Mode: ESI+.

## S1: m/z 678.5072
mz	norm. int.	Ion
184.0734	100	C5H15NO4P+
678.5066	2	C36H73NO8P+ (precursor)
-> [M+H]+ of PC 28:0, C36H72NO8P.

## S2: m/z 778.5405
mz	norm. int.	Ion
86.0968	2
184.0735	100	C5H15NO4P+
185.0773	3
482.9274	2
-> [M+H]+ of PC 36:6, C44H76NO8P.

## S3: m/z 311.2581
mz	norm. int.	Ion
55.0546	7	C4H7+
57.0702	8	C4H9+
69.0701	20	C5H9+
81.0700	10	C6H9+
83.0856	23	C6H11+
95.0855	16	C7H11+
97.1011	10	C7H13+
109.1014	5	C8H13+
111.0807	8	C7H11O+
111.1173	6	C8H15+
121.1010	9	C9H13+
135.1169	9	C10H15+
149.1326	6	C11H17+
219.2102	8	C16H27+ (loss of C3H8O3)
221.1143	6
237.2214	5	C16H29O+ (loss of C3H6O2)
273.9251	4
311.2577	100	C19H35O3+ (precursor)
-> Ion formula C19H35O3+; adduct and structure open. Likely class: Glycerolipids.

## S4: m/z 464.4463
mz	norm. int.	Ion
128.1226	4
134.8434	3
148.9484	4
180.9205	4
236.2139	5
236.2372	100	C16H30N+
254.2466	14
264.2685	44	C18H34N+
319.0988	5
356.2321	4
437.5277	4
464.4484	5	C30H58NO2+ (precursor)
-> [M+H-H2O]+ of Cer 30:1;O2, C30H59NO3 (rule-based lipid annotation).

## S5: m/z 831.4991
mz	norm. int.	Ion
103.8795	2
145.8948	3
283.0192	100	C6H13NaO9P+
330.2161	3
437.0863	3
473.4378	3
522.0508	3
549.4860	18
571.4700	5
742.6177	3
831.4958	10	C41H77NaO13P+ (precursor)
-> Ion C41H77NaO13P+, likely [M+Na]+ of C41H77O13P; structure open. Likely class: Glycerophospholipids.

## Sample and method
Organism or sample type: Homo sapiens
MS platform: Thermo Q Exactive Orbitrap
Study design: Lipidomics of LNCaP AI prostate cancer cells, with THEM6 knockout clones studied against control cells. Runs are labelled T0, T1 and T7 across three independent experiments, and in positive and negative polarity.
Sample: extract: butanol-methanol (1:1); method: positive polarity, reversed-phase C18; material: LNCaP AI cells; strain: LNCaP AI; chromatography: Reversed phase; Acquity CSH C18 (100 x 2.1mm, 1.7um)
Project: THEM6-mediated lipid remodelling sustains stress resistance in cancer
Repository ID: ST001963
